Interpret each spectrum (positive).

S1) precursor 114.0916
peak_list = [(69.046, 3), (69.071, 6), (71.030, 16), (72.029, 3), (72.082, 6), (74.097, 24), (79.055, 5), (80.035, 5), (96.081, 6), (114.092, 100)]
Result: C6H12NO+; most likely C6H11NO as [M+H]+. No structure assigned. Observed at 505 s.
Ranked candidates for C6H11NO [M+H]+: Caprolactam, OC1=NCCCCC1: 0.39 | azepan-4-one, O=C1CCCNCC1: 0.03 | 2-Acetylpyrrolidine, CC(=O)C1CCCN1: 0.03 | something else: 0.55
Assigned peaks: 114.092 = C6H12NO+ (precursor) | 96.081 = C6H10N+ loss of H2O | 79.055 = C6H7+ loss of H2O + NH3 | 72.082 = C4H10N+ loss of C2H2O | 69.071 = C5H9+ loss of CH3NO

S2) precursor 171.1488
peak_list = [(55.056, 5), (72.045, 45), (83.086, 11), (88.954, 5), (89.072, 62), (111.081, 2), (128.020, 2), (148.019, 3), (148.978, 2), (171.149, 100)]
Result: C9H19N2O+; most likely C9H18N2O as [M+H]+. No structure assigned. Observed at 507 s.
Ranked candidates for C9H18N2O [M+H]+: 3-Cyclohexyl-1,1-dimethylurea, CN(C)C(=O)NC1CCCCC1: 0.49 | something else: 0.51
Assigned peaks: 171.149 = C9H19N2O+ (precursor) | 89.072 = C3H9N2O+ loss of C6H10 | 83.086 = C6H11+ loss of C3H8N2O | 72.045 = C3H6NO+ loss of C6H13N | 55.056 = C4H7+ loss of C5H12N2O

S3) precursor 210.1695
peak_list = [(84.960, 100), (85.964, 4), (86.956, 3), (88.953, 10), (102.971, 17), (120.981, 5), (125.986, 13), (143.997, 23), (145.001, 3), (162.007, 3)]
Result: Unknown. Observed at 508 s.

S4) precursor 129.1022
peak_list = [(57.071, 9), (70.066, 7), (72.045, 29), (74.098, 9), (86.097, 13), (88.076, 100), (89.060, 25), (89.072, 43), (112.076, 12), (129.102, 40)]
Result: Ion formula C6H13N2O+; adduct and structure open. Observed at 509 s.
Assigned peaks: 129.102 = C6H13N2O+ (precursor) | 112.076 = C6H10NO+ loss of NH3 | 89.072 = C3H9N2O+ loss of C3H4 | 88.076 = C4H10NO+ loss of C2H3N | 86.097 = C5H12N+ loss of HNCO | 74.098 = C4H12N+ loss of C2HNO | 72.045 = C3H6NO+ loss of C3H7N | 70.066 = C4H8N+ loss of C2H5NO | 57.071 = C4H9+ loss of C2H4N2O

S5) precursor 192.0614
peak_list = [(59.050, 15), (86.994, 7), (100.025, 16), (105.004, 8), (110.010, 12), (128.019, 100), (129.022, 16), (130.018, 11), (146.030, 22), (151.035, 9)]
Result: No annotation. Observed at 512 s.

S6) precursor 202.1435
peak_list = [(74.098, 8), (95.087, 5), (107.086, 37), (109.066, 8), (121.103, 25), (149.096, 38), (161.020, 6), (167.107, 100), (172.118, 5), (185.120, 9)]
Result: C10H20NO3+; most likely C10H16O3 as [M+NH4]+. No structure assigned. Observed at 512 s.
Ranked candidates for C10H16O3 [M+NH4]+: CC(=O)CCCCC1CCC(=O)O1 (in silico): 0.17 | CC(=O)CCC1CC(=O)OC1(C)C: 0.03 | 6,6-dimethyl-5-(2-oxopropyl)oxan-2-one, CC(=O)CC1CCC(=O)OC1(C)C: 0.03 | something else: 0.77
Assigned peaks: 185.120 = C10H17O3+ loss of NH3 | 167.107 = C10H15O2+ loss of H2O + NH3 | 149.096 = C10H13O+ loss of 2 H2O + NH3 | 121.103 = C9H13+ loss of CH7NO3 | 109.066 = C7H9O+ loss of C3H11NO2 | 107.086 = C8H11+ loss of C2H9NO3 | 95.087 = C7H11+ loss of C3H9NO3

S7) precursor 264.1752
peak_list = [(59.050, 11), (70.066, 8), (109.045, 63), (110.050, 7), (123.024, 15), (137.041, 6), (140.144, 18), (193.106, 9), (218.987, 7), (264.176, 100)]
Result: C16H23FNO+; most likely C16H22FNO as [M+H]+. No structure assigned. Observed at 514 s.
Ranked candidates for C16H22FNO [M+H]+: 1-(4-fluorophenyl)-2-pyrrolidin-1-ylhexan-1-one, CCCCC(C(=O)c1ccc(F)cc1)N1CCCC1: 0.45 | something else: 0.55
Assigned peaks: 264.176 = C16H23FNO+ (precursor) | 140.144 = C9H18N+ loss of C7H5FO | 137.041 = C8H6FO+ loss of C8H17N | 109.045 = C7H6F+ loss of C9H17NO | 70.066 = C4H8N+ loss of C12H15FO | 59.050 = C3H7O+

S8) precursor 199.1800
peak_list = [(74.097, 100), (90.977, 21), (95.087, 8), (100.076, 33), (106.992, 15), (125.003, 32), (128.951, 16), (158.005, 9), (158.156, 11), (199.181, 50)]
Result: C11H23N2O+; most likely C11H22N2O as [M+H]+. No structure assigned. Class: Organic carbonic acids and derivatives. Observed at 514 s.
Ranked candidates for C11H22N2O [M+H]+: 3-cyclohexyl-1,1-diethylurea, CCN(CC)C(=O)NC1CCCCC1: 0.36 | something else: 0.64
Assigned peaks: 199.181 = C11H23N2O+ (precursor) | 158.156 = C9H20NO+ loss of C2H3N | 100.076 = C5H10NO+ loss of C6H13N | 95.087 = C7H11+ loss of C4H12N2O | 74.097 = C4H12N+ loss of C7H11NO

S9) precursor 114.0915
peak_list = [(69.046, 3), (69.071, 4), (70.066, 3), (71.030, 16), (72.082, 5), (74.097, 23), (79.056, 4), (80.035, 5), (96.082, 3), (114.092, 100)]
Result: C6H12NO+; most likely C6H11NO as [M+H]+. No structure assigned. Observed at 515 s.
Ranked candidates for C6H11NO [M+H]+: Caprolactam, OC1=NCCCCC1: 0.39 | azepan-4-one, O=C1CCCNCC1: 0.03 | 2-Acetylpyrrolidine, CC(=O)C1CCCN1: 0.03 | something else: 0.55
Assigned peaks: 114.092 = C6H12NO+ (precursor) | 96.082 = C6H10N+ loss of H2O | 79.056 = C6H7+ loss of H2O + NH3 | 72.082 = C4H10N+ loss of C2H2O | 70.066 = C4H8N+ loss of C2H4O | 69.071 = C5H9+ loss of CH3NO

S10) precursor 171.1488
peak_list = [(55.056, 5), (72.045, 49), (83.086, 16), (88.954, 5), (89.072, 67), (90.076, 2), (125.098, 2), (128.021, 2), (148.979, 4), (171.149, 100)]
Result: C9H19N2O+; most likely C9H18N2O as [M+H]+. No structure assigned. Observed at 518 s.
Ranked candidates for C9H18N2O [M+H]+: 3-Cyclohexyl-1,1-dimethylurea, CN(C)C(=O)NC1CCCCC1: 0.50 | something else: 0.50
Assigned peaks: 171.149 = C9H19N2O+ (precursor) | 89.072 = C3H9N2O+ loss of C6H10 | 83.086 = C6H11+ loss of C3H8N2O | 72.045 = C3H6NO+ loss of C6H13N | 55.056 = C4H7+ loss of C5H12N2O

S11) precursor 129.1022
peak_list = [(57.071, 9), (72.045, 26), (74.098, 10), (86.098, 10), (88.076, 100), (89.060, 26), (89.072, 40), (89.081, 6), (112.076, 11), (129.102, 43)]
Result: Ion formula C6H13N2O+; adduct and structure open. Observed at 520 s.
Assigned peaks: 129.102 = C6H13N2O+ (precursor) | 112.076 = C6H10NO+ loss of NH3 | 89.072 = C3H9N2O+ loss of C3H4 | 88.076 = C4H10NO+ loss of C2H3N | 86.098 = C5H12N+ loss of HNCO | 74.098 = C4H12N+ loss of C2HNO | 72.045 = C3H6NO+ loss of C3H7N | 57.071 = C4H9+ loss of C2H4N2O

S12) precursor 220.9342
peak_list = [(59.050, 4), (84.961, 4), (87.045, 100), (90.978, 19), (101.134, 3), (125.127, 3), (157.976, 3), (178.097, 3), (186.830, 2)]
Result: Unassigned. Observed at 521 s.

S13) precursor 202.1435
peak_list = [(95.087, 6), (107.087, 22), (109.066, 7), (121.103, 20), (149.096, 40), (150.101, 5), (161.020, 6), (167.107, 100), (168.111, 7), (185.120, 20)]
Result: C10H20NO3+; most likely C10H16O3 as [M+NH4]+. No structure assigned. Observed at 522 s.
Ranked candidates for C10H16O3 [M+NH4]+: CC(=O)CCCCC1CCC(=O)O1 (in silico): 0.17 | CC(=O)CCC1CC(=O)OC1(C)C: 0.03 | 6,6-dimethyl-5-(2-oxopropyl)oxan-2-one, CC(=O)CC1CCC(=O)OC1(C)C: 0.03 | something else: 0.77
Assigned peaks: 167.107 = C10H15O2+ loss of H2O + NH3 | 149.096 = C10H13O+ loss of 2 H2O + NH3 | 121.103 = C9H13+ loss of CH7NO3 | 109.066 = C7H9O+ loss of C3H11NO2 | 107.087 = C8H11+ loss of C2H9NO3 | 95.087 = C7H11+ loss of C3H9NO3

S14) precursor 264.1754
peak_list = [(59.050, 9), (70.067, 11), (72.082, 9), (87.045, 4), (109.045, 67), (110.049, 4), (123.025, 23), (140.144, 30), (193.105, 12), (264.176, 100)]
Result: C16H23FNO+; most likely C16H22FNO as [M+H]+. No structure assigned. Observed at 525 s.
Ranked candidates for C16H22FNO [M+H]+: 1-(4-fluorophenyl)-2-pyrrolidin-1-ylhexan-1-one, CCCCC(C(=O)c1ccc(F)cc1)N1CCCC1: 0.45 | something else: 0.55
Assigned peaks: 264.176 = C16H23FNO+ (precursor) | 140.144 = C9H18N+ loss of C7H5FO | 109.045 = C7H6F+ loss of C9H17NO | 72.082 = C4H10N+ loss of C12H13FO | 70.067 = C4H8N+ loss of C12H15FO | 59.050 = C3H7O+

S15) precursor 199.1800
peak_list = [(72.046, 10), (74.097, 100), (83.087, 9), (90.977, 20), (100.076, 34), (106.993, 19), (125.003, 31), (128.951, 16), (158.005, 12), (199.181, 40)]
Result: C11H23N2O+; most likely C11H22N2O as [M+H]+. No structure assigned. Observed at 525 s.
Ranked candidates for C11H22N2O [M+H]+: 3-cyclohexyl-1,1-diethylurea, CCN(CC)C(=O)NC1CCCCC1: 0.36 | something else: 0.64
Assigned peaks: 199.181 = C11H23N2O+ (precursor) | 100.076 = C5H10NO+ loss of C6H13N | 83.087 = C6H11+ loss of C5H12N2O | 74.097 = C4H12N+ loss of C7H11NO | 72.046 = C3H6NO+ loss of C8H17N

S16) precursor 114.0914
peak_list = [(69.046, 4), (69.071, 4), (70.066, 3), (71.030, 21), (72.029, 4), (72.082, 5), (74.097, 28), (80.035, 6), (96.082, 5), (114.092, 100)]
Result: C6H12NO+; most likely C6H11NO as [M+H]+. No structure assigned. Observed at 526 s.
Ranked candidates for C6H11NO [M+H]+: Caprolactam, OC1=NCCCCC1: 0.39 | azepan-4-one, O=C1CCCNCC1: 0.03 | 2-Acetylpyrrolidine, CC(=O)C1CCCN1: 0.03 | something else: 0.55
Assigned peaks: 114.092 = C6H12NO+ (precursor) | 96.082 = C6H10N+ loss of H2O | 72.082 = C4H10N+ loss of C2H2O | 70.066 = C4H8N+ loss of C2H4O | 69.071 = C5H9+ loss of CH3NO

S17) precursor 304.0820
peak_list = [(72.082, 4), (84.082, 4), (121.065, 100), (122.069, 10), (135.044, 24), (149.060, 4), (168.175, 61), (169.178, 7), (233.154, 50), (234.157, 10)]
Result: No annotation. Observed at 526 s.

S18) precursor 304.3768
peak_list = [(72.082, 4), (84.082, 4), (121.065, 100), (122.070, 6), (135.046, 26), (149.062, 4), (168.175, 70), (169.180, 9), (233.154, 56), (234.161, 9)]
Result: Not annotated. Observed at 528 s.

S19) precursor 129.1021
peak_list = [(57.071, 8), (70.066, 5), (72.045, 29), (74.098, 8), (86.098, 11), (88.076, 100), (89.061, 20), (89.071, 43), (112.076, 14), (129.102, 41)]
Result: Ion formula C6H13N2O+; adduct and structure open. Observed at 531 s.
Assigned peaks: 129.102 = C6H13N2O+ (precursor) | 112.076 = C6H10NO+ loss of NH3 | 89.071 = C3H9N2O+ loss of C3H4 | 88.076 = C4H10NO+ loss of C2H3N | 86.098 = C5H12N+ loss of HNCO | 74.098 = C4H12N+ loss of C2HNO | 72.045 = C3H6NO+ loss of C3H7N | 70.066 = C4H8N+ loss of C2H5NO | 57.071 = C4H9+ loss of C2H4N2O

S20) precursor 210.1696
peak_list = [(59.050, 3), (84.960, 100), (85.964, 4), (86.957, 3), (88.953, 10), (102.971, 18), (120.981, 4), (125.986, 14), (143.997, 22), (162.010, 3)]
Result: Not annotated. Observed at 532 s.

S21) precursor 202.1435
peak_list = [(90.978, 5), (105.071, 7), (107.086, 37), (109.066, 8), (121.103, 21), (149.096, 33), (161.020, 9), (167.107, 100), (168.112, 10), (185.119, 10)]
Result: C10H20NO3+; most likely C10H16O3 as [M+NH4]+. No structure assigned. Class: Lactones. Observed at 533 s.
Ranked candidates for C10H16O3 [M+NH4]+: CC(=O)CCCCC1CCC(=O)O1 (in silico): 0.17 | CC(=O)CCC1CC(=O)OC1(C)C: 0.03 | 6,6-dimethyl-5-(2-oxopropyl)oxan-2-one, CC(=O)CC1CCC(=O)OC1(C)C: 0.03 | something else: 0.77
Assigned peaks: 185.119 = C10H17O3+ loss of NH3 | 167.107 = C10H15O2+ loss of H2O + NH3 | 149.096 = C10H13O+ loss of 2 H2O + NH3 | 121.103 = C9H13+ loss of CH7NO3 | 109.066 = C7H9O+ loss of C3H11NO2 | 107.086 = C8H11+ loss of C2H9NO3 | 105.071 = C8H9+ loss of C2H11NO3

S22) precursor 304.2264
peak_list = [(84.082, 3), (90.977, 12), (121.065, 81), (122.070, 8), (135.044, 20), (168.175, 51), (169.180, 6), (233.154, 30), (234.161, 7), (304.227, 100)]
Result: Ion formula C19H30NO2+; adduct and structure open. Class: Organooxygen compounds. Observed at 535 s.
Assigned peaks: 304.227 = C19H30NO2+ (precursor) | 233.154 = C15H21O2+ loss of C4H9N | 168.175 = C11H22N+ loss of C8H8O2 | 135.044 = C8H7O2+ loss of C11H23N | 121.065 = C8H9O+ loss of C11H21NO

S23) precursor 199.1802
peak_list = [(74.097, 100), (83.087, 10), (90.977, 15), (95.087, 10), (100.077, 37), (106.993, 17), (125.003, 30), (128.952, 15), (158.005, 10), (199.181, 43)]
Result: C11H23N2O+; most likely C11H22N2O as [M+H]+. No structure assigned. Observed at 535 s.
Ranked candidates for C11H22N2O [M+H]+: 3-cyclohexyl-1,1-diethylurea, CCN(CC)C(=O)NC1CCCCC1: 0.36 | something else: 0.64
Assigned peaks: 199.181 = C11H23N2O+ (precursor) | 100.077 = C5H10NO+ loss of C6H13N | 95.087 = C7H11+ loss of C4H12N2O | 83.087 = C6H11+ loss of C5H12N2O | 74.097 = C4H12N+ loss of C7H11NO

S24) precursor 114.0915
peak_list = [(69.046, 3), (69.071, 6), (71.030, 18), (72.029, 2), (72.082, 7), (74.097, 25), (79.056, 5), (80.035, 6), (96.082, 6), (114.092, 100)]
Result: C6H12NO+; most likely C6H11NO as [M+H]+. No structure assigned. Observed at 536 s.
Ranked candidates for C6H11NO [M+H]+: Caprolactam, OC1=NCCCCC1: 0.39 | azepan-4-one, O=C1CCCNCC1: 0.03 | 2-Acetylpyrrolidine, CC(=O)C1CCCN1: 0.03 | something else: 0.55
Assigned peaks: 114.092 = C6H12NO+ (precursor) | 96.082 = C6H10N+ loss of H2O | 79.056 = C6H7+ loss of H2O + NH3 | 72.082 = C4H10N+ loss of C2H2O | 69.071 = C5H9+ loss of CH3NO

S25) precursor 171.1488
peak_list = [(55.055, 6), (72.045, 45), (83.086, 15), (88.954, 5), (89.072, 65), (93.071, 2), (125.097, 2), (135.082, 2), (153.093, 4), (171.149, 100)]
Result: C9H19N2O+; most likely C9H18N2O as [M+H]+. No structure assigned. Observed at 539 s.
Ranked candidates for C9H18N2O [M+H]+: 3-Cyclohexyl-1,1-dimethylurea, CN(C)C(=O)NC1CCCCC1: 0.49 | something else: 0.51
Assigned peaks: 171.149 = C9H19N2O+ (precursor) | 89.072 = C3H9N2O+ loss of C6H10 | 83.086 = C6H11+ loss of C3H8N2O | 72.045 = C3H6NO+ loss of C6H13N | 55.055 = C4H7+ loss of C5H12N2O

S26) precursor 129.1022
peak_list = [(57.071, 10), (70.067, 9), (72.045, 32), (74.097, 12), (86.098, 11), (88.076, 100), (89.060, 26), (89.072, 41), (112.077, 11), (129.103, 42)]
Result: Ion formula C6H13N2O+; adduct and structure open. Observed at 543 s.
Assigned peaks: 129.103 = C6H13N2O+ (precursor) | 112.077 = C6H10NO+ loss of NH3 | 89.072 = C3H9N2O+ loss of C3H4 | 88.076 = C4H10NO+ loss of C2H3N | 86.098 = C5H12N+ loss of HNCO | 74.097 = C4H12N+ loss of C2HNO | 72.045 = C3H6NO+ loss of C3H7N | 70.067 = C4H8N+ loss of C2H5NO | 57.071 = C4H9+ loss of C2H4N2O

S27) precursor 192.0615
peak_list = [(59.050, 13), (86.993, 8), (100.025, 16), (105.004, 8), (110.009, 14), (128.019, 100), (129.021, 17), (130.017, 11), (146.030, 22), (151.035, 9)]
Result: No confident match or formula. Observed at 543 s.

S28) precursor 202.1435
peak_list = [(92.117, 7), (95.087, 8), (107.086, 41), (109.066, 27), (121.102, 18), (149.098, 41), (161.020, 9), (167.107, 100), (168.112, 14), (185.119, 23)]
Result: C10H20NO3+; most likely C10H16O3 as [M+NH4]+. No structure assigned. Observed at 543 s.
Ranked candidates for C10H16O3 [M+NH4]+: CC(=O)CCCCC1CCC(=O)O1 (in silico): 0.17 | CC(=O)CCC1CC(=O)OC1(C)C: 0.03 | 6,6-dimethyl-5-(2-oxopropyl)oxan-2-one, CC(=O)CC1CCC(=O)OC1(C)C: 0.03 | something else: 0.77
Assigned peaks: 185.119 = C10H17O3+ loss of NH3 | 167.107 = C10H15O2+ loss of H2O + NH3 | 121.102 = C9H13+ loss of CH7NO3 | 109.066 = C7H9O+ loss of C3H11NO2 | 107.086 = C8H11+ loss of C2H9NO3 | 95.087 = C7H11+ loss of C3H9NO3

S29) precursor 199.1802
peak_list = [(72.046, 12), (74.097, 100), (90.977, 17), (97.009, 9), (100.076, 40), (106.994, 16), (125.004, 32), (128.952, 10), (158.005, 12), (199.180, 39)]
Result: C11H23N2O+; most likely C11H22N2O as [M+H]+. No structure assigned. Observed at 546 s.
Ranked candidates for C11H22N2O [M+H]+: 3-cyclohexyl-1,1-diethylurea, CCN(CC)C(=O)NC1CCCCC1: 0.36 | something else: 0.64
Assigned peaks: 199.180 = C11H23N2O+ (precursor) | 100.076 = C5H10NO+ loss of C6H13N | 74.097 = C4H12N+ loss of C7H11NO | 72.046 = C3H6NO+ loss of C8H17N

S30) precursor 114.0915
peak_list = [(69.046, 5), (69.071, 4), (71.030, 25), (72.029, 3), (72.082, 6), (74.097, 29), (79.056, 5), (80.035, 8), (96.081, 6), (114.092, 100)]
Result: C6H12NO+; most likely C6H11NO as [M+H]+. No structure assigned. Observed at 547 s.
Ranked candidates for C6H11NO [M+H]+: Caprolactam, OC1=NCCCCC1: 0.39 | azepan-4-one, O=C1CCCNCC1: 0.03 | 2-Acetylpyrrolidine, CC(=O)C1CCCN1: 0.03 | something else: 0.55
Assigned peaks: 114.092 = C6H12NO+ (precursor) | 96.081 = C6H10N+ loss of H2O | 79.056 = C6H7+ loss of H2O + NH3 | 72.082 = C4H10N+ loss of C2H2O | 69.071 = C5H9+ loss of CH3NO

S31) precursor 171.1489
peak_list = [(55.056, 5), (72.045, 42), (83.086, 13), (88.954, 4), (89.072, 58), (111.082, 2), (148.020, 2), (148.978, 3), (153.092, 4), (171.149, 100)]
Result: C9H19N2O+; most likely C9H18N2O as [M+H]+. No structure assigned. Observed at 550 s.
Ranked candidates for C9H18N2O [M+H]+: 3-Cyclohexyl-1,1-dimethylurea, CN(C)C(=O)NC1CCCCC1: 0.49 | something else: 0.51
Assigned peaks: 171.149 = C9H19N2O+ (precursor) | 89.072 = C3H9N2O+ loss of C6H10 | 83.086 = C6H11+ loss of C3H8N2O | 72.045 = C3H6NO+ loss of C6H13N | 55.056 = C4H7+ loss of C5H12N2O

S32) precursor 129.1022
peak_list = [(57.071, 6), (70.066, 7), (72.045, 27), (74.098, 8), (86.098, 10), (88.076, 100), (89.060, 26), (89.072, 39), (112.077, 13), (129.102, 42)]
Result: Ion formula C6H13N2O+; adduct and structure open. Observed at 554 s.
Assigned peaks: 129.102 = C6H13N2O+ (precursor) | 112.077 = C6H10NO+ loss of NH3 | 89.072 = C3H9N2O+ loss of C3H4 | 88.076 = C4H10NO+ loss of C2H3N | 86.098 = C5H12N+ loss of HNCO | 74.098 = C4H12N+ loss of C2HNO | 72.045 = C3H6NO+ loss of C3H7N | 70.066 = C4H8N+ loss of C2H5NO | 57.071 = C4H9+ loss of C2H4N2O

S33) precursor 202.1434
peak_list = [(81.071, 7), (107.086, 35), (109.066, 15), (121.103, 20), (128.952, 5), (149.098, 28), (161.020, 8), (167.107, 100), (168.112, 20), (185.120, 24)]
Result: C10H20NO3+; most likely C10H16O3 as [M+NH4]+. No structure assigned. Observed at 554 s.
Ranked candidates for C10H16O3 [M+NH4]+: CC(=O)CCCCC1CCC(=O)O1 (in silico): 0.17 | CC(=O)CCC1CC(=O)OC1(C)C: 0.03 | 6,6-dimethyl-5-(2-oxopropyl)oxan-2-one, CC(=O)CC1CCC(=O)OC1(C)C: 0.03 | something else: 0.77
Assigned peaks: 167.107 = C10H15O2+ loss of H2O + NH3 | 149.098 = C10H13O+ loss of 2 H2O + NH3 | 121.103 = C9H13+ loss of CH7NO3 | 109.066 = C7H9O+ loss of C3H11NO2 | 107.086 = C8H11+ loss of C2H9NO3 | 81.071 = C6H9+ loss of C4H11NO3

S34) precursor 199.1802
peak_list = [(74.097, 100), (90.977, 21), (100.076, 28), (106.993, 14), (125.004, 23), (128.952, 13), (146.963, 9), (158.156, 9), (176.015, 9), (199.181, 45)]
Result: C11H23N2O+; most likely C11H22N2O as [M+H]+. No structure assigned. Observed at 556 s.
Ranked candidates for C11H22N2O [M+H]+: 3-cyclohexyl-1,1-diethylurea, CCN(CC)C(=O)NC1CCCCC1: 0.36 | something else: 0.64
Assigned peaks: 199.181 = C11H23N2O+ (precursor) | 158.156 = C9H20NO+ loss of C2H3N | 100.076 = C5H10NO+ loss of C6H13N | 74.097 = C4H12N+ loss of C7H11NO

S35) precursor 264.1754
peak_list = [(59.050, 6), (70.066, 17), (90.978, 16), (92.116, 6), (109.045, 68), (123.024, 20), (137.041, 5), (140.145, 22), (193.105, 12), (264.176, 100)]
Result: C16H23FNO+; most likely C16H22FNO as [M+H]+. No structure assigned. Class: Organooxygen compounds. Observed at 556 s.
Ranked candidates for C16H22FNO [M+H]+: 1-(4-fluorophenyl)-2-pyrrolidin-1-ylhexan-1-one, CCCCC(C(=O)c1ccc(F)cc1)N1CCCC1: 0.45 | something else: 0.55
Assigned peaks: 264.176 = C16H23FNO+ (precursor) | 140.145 = C9H18N+ loss of C7H5FO | 137.041 = C8H6FO+ loss of C8H17N | 109.045 = C7H6F+ loss of C9H17NO | 70.066 = C4H8N+ loss of C12H15FO | 59.050 = C3H7O+

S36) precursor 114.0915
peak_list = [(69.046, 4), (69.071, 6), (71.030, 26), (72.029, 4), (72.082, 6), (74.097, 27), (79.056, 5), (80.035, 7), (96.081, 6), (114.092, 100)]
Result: C6H12NO+; most likely C6H11NO as [M+H]+. No structure assigned. Observed at 557 s.
Ranked candidates for C6H11NO [M+H]+: Caprolactam, OC1=NCCCCC1: 0.39 | azepan-4-one, O=C1CCCNCC1: 0.03 | 2-Acetylpyrrolidine, CC(=O)C1CCCN1: 0.03 | something else: 0.55
Assigned peaks: 114.092 = C6H12NO+ (precursor) | 96.081 = C6H10N+ loss of H2O | 79.056 = C6H7+ loss of H2O + NH3 | 72.082 = C4H10N+ loss of C2H2O | 69.071 = C5H9+ loss of CH3NO

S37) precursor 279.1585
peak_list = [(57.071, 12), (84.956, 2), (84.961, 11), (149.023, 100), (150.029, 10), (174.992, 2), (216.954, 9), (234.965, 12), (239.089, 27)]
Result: C16H23O4+; most likely C16H22O4 as [M+H]+. No structure assigned. Observed at 558 s.
Ranked candidates for C16H22O4 [M+H]+: Dibutyl phthalate, CCCCOC(=O)c1ccccc1C(=O)OCCCC: 0.26 | Diisobutyl phthalate, CC(C)COC(=O)c1ccccc1C(=O)OCC(C)C: 0.08 | MEHP, CCCCC(CC)COC(=O)c1ccccc1C(=O)O: 0.03 | something else: 0.63
Assigned peaks: 149.023 = C8H5O3+ loss of C8H18O | 57.071 = C4H9+

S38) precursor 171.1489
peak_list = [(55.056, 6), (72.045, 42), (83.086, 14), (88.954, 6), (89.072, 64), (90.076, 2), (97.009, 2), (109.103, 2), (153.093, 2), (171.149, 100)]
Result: C9H19N2O+; most likely C9H18N2O as [M+H]+. No structure assigned. Observed at 560 s.
Ranked candidates for C9H18N2O [M+H]+: 3-Cyclohexyl-1,1-dimethylurea, CN(C)C(=O)NC1CCCCC1: 0.49 | something else: 0.51
Assigned peaks: 171.149 = C9H19N2O+ (precursor) | 89.072 = C3H9N2O+ loss of C6H10 | 83.086 = C6H11+ loss of C3H8N2O | 72.045 = C3H6NO+ loss of C6H13N | 55.056 = C4H7+ loss of C5H12N2O

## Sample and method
Source given for the study: Law enforcement seizures, Powder
Study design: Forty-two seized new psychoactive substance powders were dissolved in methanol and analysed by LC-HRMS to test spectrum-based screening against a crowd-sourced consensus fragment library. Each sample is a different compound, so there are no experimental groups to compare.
Extract: methanol
Material: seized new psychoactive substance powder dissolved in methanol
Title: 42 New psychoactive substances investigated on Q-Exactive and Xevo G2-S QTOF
